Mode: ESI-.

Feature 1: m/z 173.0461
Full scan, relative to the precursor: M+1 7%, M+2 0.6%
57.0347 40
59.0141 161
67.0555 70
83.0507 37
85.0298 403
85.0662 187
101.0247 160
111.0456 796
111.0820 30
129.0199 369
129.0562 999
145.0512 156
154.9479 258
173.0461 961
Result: Ion formula C7H9O5-; adduct and structure open. Estimated probability 1.00. Retention 138 s. Collision energy 30.
Annotated peaks: 57.0347 = C3H5O-; 59.0141 = C2H3O2-; 67.0555 = C5H7-; 85.0298 = C4H5O2- loss of C3H4O3; 85.0662 = C5H9O- loss of C2O4; 101.0247 = C4H5O3- loss of C3H4O2; 111.0456 = C6H7O2- loss of CH2O3; 129.0199 = C5H5O4- loss of C2H4O; 129.0562 = C6H9O3- loss of CO2; 145.0512 = C6H9O4- loss of CO; 173.0461 = C7H9O5- precursor

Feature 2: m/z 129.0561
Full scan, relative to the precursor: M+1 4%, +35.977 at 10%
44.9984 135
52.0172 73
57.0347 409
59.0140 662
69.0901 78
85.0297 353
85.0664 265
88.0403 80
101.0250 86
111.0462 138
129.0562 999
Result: Ion formula C6H9O3-; adduct and structure open. Estimated probability 1.00. Retention 138 s. Collision energy 30.
Annotated peaks: 44.9984 = CHO2- loss of C5H8O; 57.0347 = C3H5O- loss of C3H4O2; 59.0140 = C2H3O2- loss of C4H6O; 85.0297 = C4H5O2- loss of C2H4O; 85.0664 = C5H9O- loss of CO2; 101.0250 = C4H5O3- loss of C2H4; 111.0462 = C6H7O2- loss of H2O; 129.0562 = C6H9O3- precursor

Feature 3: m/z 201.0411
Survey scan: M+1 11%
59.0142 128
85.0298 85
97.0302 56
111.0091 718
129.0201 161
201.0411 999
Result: Ion formula C8H9O6-; adduct and structure open. Estimated probability 0.99. Retention 139 s. Collision energy 30.
Annotated peaks: 59.0142 = C2H3O2-; 85.0298 = C4H5O2-; 97.0302 = C5H5O2-; 111.0091 = C5H3O3- loss of C3H6O3; 129.0201 = C5H5O4- loss of C3H4O2; 201.0411 = C8H9O6- precursor
Ranked candidates for C8H10O6 [M-H]-: 0.17 3-ethoxycarbonylpent-2-enedioic acid, CCOC(=O)C(=CC(=O)O)CC(=O)O; 0.83 other

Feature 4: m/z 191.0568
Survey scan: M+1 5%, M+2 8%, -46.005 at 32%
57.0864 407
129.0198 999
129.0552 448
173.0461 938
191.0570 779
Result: Ion formula C7H11O6-; adduct and structure open. Estimated probability 1.00. Retention 140 s. Collision energy 30.
Annotated peaks: 129.0198 = C5H5O4- loss of C2H6O2; 129.0552 = C6H9O3- loss of CH2O3; 173.0461 = C7H9O5- loss of H2O; 191.0570 = C7H11O6- precursor

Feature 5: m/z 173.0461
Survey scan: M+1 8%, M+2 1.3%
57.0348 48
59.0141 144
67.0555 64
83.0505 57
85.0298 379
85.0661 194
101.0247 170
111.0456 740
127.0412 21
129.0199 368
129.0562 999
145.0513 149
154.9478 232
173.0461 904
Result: Ion formula C7H9O5-; adduct and structure open. Estimated probability 1.00. Retention 142 s. Collision energy 30.
Annotated peaks: 57.0348 = C3H5O-; 59.0141 = C2H3O2-; 67.0555 = C5H7-; 83.0505 = C5H7O- loss of C2H2O4; 85.0298 = C4H5O2- loss of C3H4O3; 85.0661 = C5H9O- loss of C2O4; 101.0247 = C4H5O3- loss of C3H4O2; 111.0456 = C6H7O2- loss of CH2O3; 129.0199 = C5H5O4- loss of C2H4O; 129.0562 = C6H9O3- loss of CO2; 145.0513 = C6H9O4- loss of CO; 173.0461 = C7H9O5- precursor

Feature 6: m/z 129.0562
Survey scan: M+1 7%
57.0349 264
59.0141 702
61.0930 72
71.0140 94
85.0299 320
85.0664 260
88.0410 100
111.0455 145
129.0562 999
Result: Ion formula C6H9O3-; adduct and structure open. Estimated probability 1.00. Retention 142 s. Collision energy 30.
Annotated peaks: 57.0349 = C3H5O- loss of C3H4O2; 59.0141 = C2H3O2- loss of C4H6O; 71.0140 = C3H3O2- loss of C3H6O; 85.0299 = C4H5O2- loss of C2H4O; 85.0664 = C5H9O- loss of CO2; 111.0455 = C6H7O2- loss of H2O; 129.0562 = C6H9O3- precursor

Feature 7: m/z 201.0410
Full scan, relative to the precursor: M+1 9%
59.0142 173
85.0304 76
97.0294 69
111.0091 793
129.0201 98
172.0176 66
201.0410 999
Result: Ion formula C8H9O6-; adduct and structure open. Estimated probability 1.00. Retention 143 s. Collision energy 30.
Annotated peaks: 59.0142 = C2H3O2-; 85.0304 = C4H5O2-; 97.0294 = C5H5O2-; 111.0091 = C5H3O3- loss of C3H6O3; 129.0201 = C5H5O4- loss of C3H4O2; 201.0410 = C8H9O6- precursor

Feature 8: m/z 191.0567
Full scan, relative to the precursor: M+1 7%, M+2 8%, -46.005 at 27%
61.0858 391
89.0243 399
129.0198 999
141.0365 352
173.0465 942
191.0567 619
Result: Ion formula C7H11O6-; adduct and structure open. Estimated probability 1.00. Retention 145 s. Collision energy 30.
Annotated peaks: 89.0243 = C3H5O3-; 129.0198 = C5H5O4- loss of C2H6O2; 173.0465 = C7H9O5- loss of H2O; 191.0567 = C7H11O6- precursor

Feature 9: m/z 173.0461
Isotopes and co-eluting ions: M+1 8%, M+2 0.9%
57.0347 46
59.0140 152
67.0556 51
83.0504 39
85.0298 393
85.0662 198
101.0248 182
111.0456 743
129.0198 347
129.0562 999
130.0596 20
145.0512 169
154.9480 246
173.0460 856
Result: Ion formula C7H9O5-; adduct and structure open. Estimated probability 1.00. Retention 146 s. Collision energy 30.
Annotated peaks: 57.0347 = C3H5O-; 59.0140 = C2H3O2-; 67.0556 = C5H7-; 85.0298 = C4H5O2- loss of C3H4O3; 85.0662 = C5H9O- loss of C2O4; 101.0248 = C4H5O3- loss of C3H4O2; 111.0456 = C6H7O2- loss of CH2O3; 129.0198 = C5H5O4- loss of C2H4O; 129.0562 = C6H9O3- loss of CO2; 145.0512 = C6H9O4- loss of CO; 173.0460 = C7H9O5- precursor

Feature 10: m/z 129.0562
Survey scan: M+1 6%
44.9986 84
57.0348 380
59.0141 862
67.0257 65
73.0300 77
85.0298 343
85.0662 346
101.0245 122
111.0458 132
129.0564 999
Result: Ion formula C6H9O3-; adduct and structure open. Estimated probability 1.00. Retention 147 s. Collision energy 30.
Annotated peaks: 44.9986 = CHO2- loss of C5H8O; 57.0348 = C3H5O- loss of C3H4O2; 59.0141 = C2H3O2- loss of C4H6O; 73.0300 = C3H5O2- loss of C3H4O; 85.0298 = C4H5O2- loss of C2H4O; 85.0662 = C5H9O- loss of CO2; 101.0245 = C4H5O3- loss of C2H4; 111.0458 = C6H7O2- loss of H2O; 129.0564 = C6H9O3- precursor

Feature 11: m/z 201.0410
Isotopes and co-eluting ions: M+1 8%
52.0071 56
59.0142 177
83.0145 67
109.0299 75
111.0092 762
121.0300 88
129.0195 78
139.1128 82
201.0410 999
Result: Ion formula C8H9O6-; adduct and structure open. Estimated probability 1.00. Retention 148 s. Collision energy 30.
Annotated peaks: 59.0142 = C2H3O2-; 83.0145 = C4H3O2-; 109.0299 = C6H5O2- loss of C2H4O4; 111.0092 = C5H3O3- loss of C3H6O3; 121.0300 = C7H5O2- loss of CH4O4; 129.0195 = C5H5O4- loss of C3H4O2; 201.0410 = C8H9O6- precursor

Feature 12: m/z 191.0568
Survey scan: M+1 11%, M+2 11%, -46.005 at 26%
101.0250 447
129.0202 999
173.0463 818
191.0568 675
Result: Ion formula C7H11O6-; adduct and structure open. Estimated probability 1.00. Retention 149 s. Collision energy 30.
Annotated peaks: 101.0250 = C4H5O3- loss of C3H6O3; 129.0202 = C5H5O4- loss of C2H6O2; 173.0463 = C7H9O5- loss of H2O; 191.0568 = C7H11O6- precursor

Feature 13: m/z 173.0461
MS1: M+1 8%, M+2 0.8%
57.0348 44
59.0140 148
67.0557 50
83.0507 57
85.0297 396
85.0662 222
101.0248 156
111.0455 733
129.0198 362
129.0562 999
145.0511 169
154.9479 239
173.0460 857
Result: Ion formula C7H9O5-; adduct and structure open. Estimated probability 1.00. Retention 151 s. Collision energy 30.
Annotated peaks: 57.0348 = C3H5O-; 59.0140 = C2H3O2-; 67.0557 = C5H7-; 83.0507 = C5H7O- loss of C2H2O4; 85.0297 = C4H5O2- loss of C3H4O3; 85.0662 = C5H9O- loss of C2O4; 101.0248 = C4H5O3- loss of C3H4O2; 111.0455 = C6H7O2- loss of CH2O3; 129.0198 = C5H5O4- loss of C2H4O; 129.0562 = C6H9O3- loss of CO2; 145.0511 = C6H9O4- loss of CO; 173.0460 = C7H9O5- precursor

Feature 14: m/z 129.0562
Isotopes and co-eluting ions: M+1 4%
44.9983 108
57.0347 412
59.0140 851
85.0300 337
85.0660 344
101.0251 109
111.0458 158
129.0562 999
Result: Ion formula C6H9O3-; adduct and structure open. Estimated probability 1.00. Retention 151 s. Collision energy 30.
Annotated peaks: 44.9983 = CHO2- loss of C5H8O; 57.0347 = C3H5O- loss of C3H4O2; 59.0140 = C2H3O2- loss of C4H6O; 85.0300 = C4H5O2- loss of C2H4O; 85.0660 = C5H9O- loss of CO2; 101.0251 = C4H5O3- loss of C2H4; 111.0458 = C6H7O2- loss of H2O; 129.0562 = C6H9O3- precursor

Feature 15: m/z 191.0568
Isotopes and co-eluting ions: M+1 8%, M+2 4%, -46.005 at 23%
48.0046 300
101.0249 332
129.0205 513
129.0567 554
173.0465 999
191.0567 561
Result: Ion formula C7H11O6-; adduct and structure open. Estimated probability 0.99. Retention 154 s. Collision energy 30.
Annotated peaks: 101.0249 = C4H5O3- loss of C3H6O3; 129.0205 = C5H5O4- loss of C2H6O2; 129.0567 = C6H9O3- loss of CH2O3; 173.0465 = C7H9O5- loss of H2O; 191.0567 = C7H11O6- precursor

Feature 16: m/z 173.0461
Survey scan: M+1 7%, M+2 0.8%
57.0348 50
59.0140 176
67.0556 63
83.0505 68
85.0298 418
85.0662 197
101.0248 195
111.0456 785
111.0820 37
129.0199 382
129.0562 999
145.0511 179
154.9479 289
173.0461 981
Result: Ion formula C7H9O5-; adduct and structure open. Estimated probability 1.00. Retention 155 s. Collision energy 30.
Annotated peaks: 57.0348 = C3H5O-; 59.0140 = C2H3O2-; 67.0556 = C5H7-; 83.0505 = C5H7O- loss of C2H2O4; 85.0298 = C4H5O2- loss of C3H4O3; 85.0662 = C5H9O- loss of C2O4; 101.0248 = C4H5O3- loss of C3H4O2; 111.0456 = C6H7O2- loss of CH2O3; 129.0199 = C5H5O4- loss of C2H4O; 129.0562 = C6H9O3- loss of CO2; 145.0511 = C6H9O4- loss of CO; 173.0461 = C7H9O5- precursor

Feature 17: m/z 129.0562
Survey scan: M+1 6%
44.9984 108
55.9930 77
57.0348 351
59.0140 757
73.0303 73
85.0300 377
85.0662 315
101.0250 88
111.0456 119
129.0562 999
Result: Ion formula C6H9O3-; adduct and structure open. Estimated probability 1.00. Retention 156 s. Collision energy 30.
Annotated peaks: 44.9984 = CHO2- loss of C5H8O; 57.0348 = C3H5O- loss of C3H4O2; 59.0140 = C2H3O2- loss of C4H6O; 73.0303 = C3H5O2- loss of C3H4O; 85.0300 = C4H5O2- loss of C2H4O; 85.0662 = C5H9O- loss of CO2; 101.0250 = C4H5O3- loss of C2H4; 111.0456 = C6H7O2- loss of H2O; 129.0562 = C6H9O3- precursor

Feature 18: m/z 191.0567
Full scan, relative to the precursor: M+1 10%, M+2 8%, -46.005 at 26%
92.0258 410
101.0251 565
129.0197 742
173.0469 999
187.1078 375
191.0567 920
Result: Ion formula C7H11O6-; adduct and structure open. Estimated probability 0.99. Retention 158 s. Collision energy 30.
Annotated peaks: 101.0251 = C4H5O3- loss of C3H6O3; 129.0197 = C5H5O4- loss of C2H6O2; 173.0469 = C7H9O5- loss of H2O; 191.0567 = C7H11O6- precursor

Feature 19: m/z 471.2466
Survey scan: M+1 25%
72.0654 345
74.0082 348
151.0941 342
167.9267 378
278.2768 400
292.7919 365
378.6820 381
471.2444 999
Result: No annotation. Retention 159 s. Collision energy 30.

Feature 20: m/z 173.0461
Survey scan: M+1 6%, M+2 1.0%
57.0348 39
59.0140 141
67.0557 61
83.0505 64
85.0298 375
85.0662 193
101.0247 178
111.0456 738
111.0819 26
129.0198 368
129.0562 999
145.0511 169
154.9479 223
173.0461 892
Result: Ion formula C7H9O5-; adduct and structure open. Estimated probability 1.00. Retention 159 s. Collision energy 30.
Annotated peaks: 59.0140 = C2H3O2-; 67.0557 = C5H7-; 83.0505 = C5H7O- loss of C2H2O4; 85.0298 = C4H5O2- loss of C3H4O3; 85.0662 = C5H9O- loss of C2O4; 101.0247 = C4H5O3- loss of C3H4O2; 111.0456 = C6H7O2- loss of CH2O3; 129.0198 = C5H5O4- loss of C2H4O; 129.0562 = C6H9O3- loss of CO2; 145.0511 = C6H9O4- loss of CO; 173.0461 = C7H9O5- precursor

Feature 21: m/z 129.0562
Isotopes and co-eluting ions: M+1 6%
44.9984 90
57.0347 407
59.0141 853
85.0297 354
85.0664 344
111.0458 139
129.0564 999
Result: Ion formula C6H9O3-; adduct and structure open. Estimated probability 1.00. Retention 160 s. Collision energy 30.
Annotated peaks: 44.9984 = CHO2- loss of C5H8O; 57.0347 = C3H5O- loss of C3H4O2; 59.0141 = C2H3O2- loss of C4H6O; 85.0297 = C4H5O2- loss of C2H4O; 85.0664 = C5H9O- loss of CO2; 111.0458 = C6H7O2- loss of H2O; 129.0564 = C6H9O3- precursor

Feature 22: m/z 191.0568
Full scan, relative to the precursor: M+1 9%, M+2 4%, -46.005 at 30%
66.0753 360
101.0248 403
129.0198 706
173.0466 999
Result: Ion formula C7H11O6-; adduct and structure open. Estimated probability 1.00. Retention 162 s. Collision energy 30.
Annotated peaks: 101.0248 = C4H5O3- loss of C3H6O3; 129.0198 = C5H5O4- loss of C2H6O2; 173.0466 = C7H9O5- loss of H2O

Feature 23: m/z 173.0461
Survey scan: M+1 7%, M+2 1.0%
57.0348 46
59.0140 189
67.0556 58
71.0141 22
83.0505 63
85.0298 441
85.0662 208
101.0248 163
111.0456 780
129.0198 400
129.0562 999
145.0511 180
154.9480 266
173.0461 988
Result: Ion formula C7H9O5-; adduct and structure open. Estimated probability 1.00. Retention 163 s. Collision energy 30.
Annotated peaks: 57.0348 = C3H5O-; 59.0140 = C2H3O2-; 67.0556 = C5H7-; 83.0505 = C5H7O- loss of C2H2O4; 85.0298 = C4H5O2- loss of C3H4O3; 85.0662 = C5H9O- loss of C2O4; 101.0248 = C4H5O3- loss of C3H4O2; 111.0456 = C6H7O2- loss of CH2O3; 129.0198 = C5H5O4- loss of C2H4O; 129.0562 = C6H9O3- loss of CO2; 145.0511 = C6H9O4- loss of CO; 173.0461 = C7H9O5- precursor

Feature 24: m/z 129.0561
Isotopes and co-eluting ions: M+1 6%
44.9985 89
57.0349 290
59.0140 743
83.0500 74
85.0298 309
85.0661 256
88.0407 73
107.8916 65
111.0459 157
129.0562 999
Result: Ion formula C6H9O3-; adduct and structure open. Estimated probability 1.00. Retention 164 s. Collision energy 30.
Annotated peaks: 44.9985 = CHO2- loss of C5H8O; 57.0349 = C3H5O- loss of C3H4O2; 59.0140 = C2H3O2- loss of C4H6O; 83.0500 = C5H7O- loss of CH2O2; 85.0298 = C4H5O2- loss of C2H4O; 85.0661 = C5H9O- loss of CO2; 111.0459 = C6H7O2- loss of H2O; 129.0562 = C6H9O3- precursor

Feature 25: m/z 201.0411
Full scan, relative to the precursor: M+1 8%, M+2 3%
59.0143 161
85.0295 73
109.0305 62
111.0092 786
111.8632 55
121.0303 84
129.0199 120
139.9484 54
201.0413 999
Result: Ion formula C8H9O6-; adduct and structure open. Estimated probability 1.00. Retention 165 s. Collision energy 30.
Annotated peaks: 59.0143 = C2H3O2-; 85.0295 = C4H5O2-; 109.0305 = C6H5O2- loss of C2H4O4; 111.0092 = C5H3O3- loss of C3H6O3; 121.0303 = C7H5O2- loss of CH4O4; 129.0199 = C5H5O4- loss of C3H4O2; 201.0413 = C8H9O6- precursor

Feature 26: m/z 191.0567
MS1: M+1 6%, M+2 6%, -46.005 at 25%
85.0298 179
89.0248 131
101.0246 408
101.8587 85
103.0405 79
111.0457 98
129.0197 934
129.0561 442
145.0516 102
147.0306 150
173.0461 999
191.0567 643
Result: Ion formula C7H11O6-; adduct and structure open. Estimated probability 1.00. Retention 167 s. Collision energy 30.
Annotated peaks: 85.0298 = C4H5O2-; 89.0248 = C3H5O3-; 101.0246 = C4H5O3- loss of C3H6O3; 103.0405 = C4H7O3- loss of C3H4O3; 111.0457 = C6H7O2- loss of CH4O4; 129.0197 = C5H5O4- loss of C2H6O2; 129.0561 = C6H9O3- loss of CH2O3; 145.0516 = C6H9O4- loss of CH2O2; 147.0306 = C5H7O5- loss of C2H4O; 173.0461 = C7H9O5- loss of H2O; 191.0567 = C7H11O6- precursor

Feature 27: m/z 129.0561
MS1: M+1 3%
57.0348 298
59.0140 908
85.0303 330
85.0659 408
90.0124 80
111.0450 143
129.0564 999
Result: Ion formula C6H9O3-; adduct and structure open. Estimated probability 1.00. Retention 168 s. Collision energy 30.
Annotated peaks: 57.0348 = C3H5O- loss of C3H4O2; 59.0140 = C2H3O2- loss of C4H6O; 85.0303 = C4H5O2- loss of C2H4O; 85.0659 = C5H9O- loss of CO2; 111.0450 = C6H7O2- loss of H2O; 129.0564 = C6H9O3- precursor

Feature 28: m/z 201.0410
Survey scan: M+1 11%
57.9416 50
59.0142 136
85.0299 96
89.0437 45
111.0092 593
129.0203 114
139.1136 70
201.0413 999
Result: Ion formula C8H9O6-; adduct and structure open. Estimated probability 0.99. Retention 169 s. Collision energy 30.
Annotated peaks: 59.0142 = C2H3O2-; 85.0299 = C4H5O2-; 111.0092 = C5H3O3- loss of C3H6O3; 129.0203 = C5H5O4- loss of C3H4O2; 201.0413 = C8H9O6- precursor
Ranked candidates for C8H10O6 [M-H]-: 0.17 3-ethoxycarbonylpent-2-enedioic acid, CCOC(=O)C(=CC(=O)O)CC(=O)O; 0.83 other

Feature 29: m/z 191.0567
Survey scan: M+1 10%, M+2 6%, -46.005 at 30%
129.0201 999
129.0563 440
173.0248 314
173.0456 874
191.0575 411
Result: Ion formula C7H11O6-; adduct and structure open. Estimated probability 1.00. Retention 171 s. Collision energy 30.
Annotated peaks: 129.0201 = C5H5O4- loss of C2H6O2; 129.0563 = C6H9O3- loss of CH2O3; 173.0456 = C7H9O5- loss of H2O; 191.0575 = C7H11O6- precursor

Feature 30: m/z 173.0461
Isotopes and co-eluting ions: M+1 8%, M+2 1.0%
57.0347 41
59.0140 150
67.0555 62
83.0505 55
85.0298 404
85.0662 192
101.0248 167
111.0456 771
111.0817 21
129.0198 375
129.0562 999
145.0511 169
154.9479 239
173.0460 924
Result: Ion formula C7H9O5-; adduct and structure open. Estimated probability 1.00. Retention 172 s. Collision energy 30.
Annotated peaks: 57.0347 = C3H5O-; 59.0140 = C2H3O2-; 67.0555 = C5H7-; 83.0505 = C5H7O- loss of C2H2O4; 85.0298 = C4H5O2- loss of C3H4O3; 85.0662 = C5H9O- loss of C2O4; 101.0248 = C4H5O3- loss of C3H4O2; 111.0456 = C6H7O2- loss of CH2O3; 129.0198 = C5H5O4- loss of C2H4O; 129.0562 = C6H9O3- loss of CO2; 145.0511 = C6H9O4- loss of CO; 173.0460 = C7H9O5- precursor

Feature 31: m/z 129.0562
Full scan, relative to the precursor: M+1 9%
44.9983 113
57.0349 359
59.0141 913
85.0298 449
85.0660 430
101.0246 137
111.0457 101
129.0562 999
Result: Ion formula C6H9O3-; adduct and structure open. Estimated probability 1.00. Retention 172 s. Collision energy 30.
Annotated peaks: 44.9983 = CHO2- loss of C5H8O; 57.0349 = C3H5O- loss of C3H4O2; 59.0141 = C2H3O2- loss of C4H6O; 85.0298 = C4H5O2- loss of C2H4O; 85.0660 = C5H9O- loss of CO2; 101.0246 = C4H5O3- loss of C2H4; 111.0457 = C6H7O2- loss of H2O; 129.0562 = C6H9O3- precursor

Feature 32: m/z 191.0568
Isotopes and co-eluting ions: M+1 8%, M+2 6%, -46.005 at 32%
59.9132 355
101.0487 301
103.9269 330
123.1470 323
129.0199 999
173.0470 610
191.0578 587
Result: Ion formula C7H11O6-; adduct and structure open. Estimated probability 0.99. Retention 175 s. Collision energy 30.
Annotated peaks: 129.0199 = C5H5O4- loss of C2H6O2; 173.0470 = C7H9O5- loss of H2O; 191.0578 = C7H11O6- precursor

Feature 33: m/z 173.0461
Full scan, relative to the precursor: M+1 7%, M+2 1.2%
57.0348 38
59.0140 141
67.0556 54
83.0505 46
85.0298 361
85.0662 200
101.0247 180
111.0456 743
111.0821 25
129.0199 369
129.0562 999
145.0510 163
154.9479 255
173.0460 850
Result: Ion formula C7H9O5-; adduct and structure open. Estimated probability 1.00. Retention 176 s. Collision energy 30.
Annotated peaks: 59.0140 = C2H3O2-; 67.0556 = C5H7-; 83.0505 = C5H7O- loss of C2H2O4; 85.0298 = C4H5O2- loss of C3H4O3; 85.0662 = C5H9O- loss of C2O4; 101.0247 = C4H5O3- loss of C3H4O2; 111.0456 = C6H7O2- loss of CH2O3; 129.0199 = C5H5O4- loss of C2H4O; 129.0562 = C6H9O3- loss of CO2; 145.0510 = C6H9O4- loss of CO; 173.0460 = C7H9O5- precursor

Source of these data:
Instrument: Thermo Orbitrap Exploris 120
Preparation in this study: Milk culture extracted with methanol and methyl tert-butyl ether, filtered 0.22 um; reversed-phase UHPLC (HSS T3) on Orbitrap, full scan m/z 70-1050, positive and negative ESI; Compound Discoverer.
Strain: isolate FR1
Material: sterilized milk culture
Group: thermophile
Method: negative ion mode
Treatment: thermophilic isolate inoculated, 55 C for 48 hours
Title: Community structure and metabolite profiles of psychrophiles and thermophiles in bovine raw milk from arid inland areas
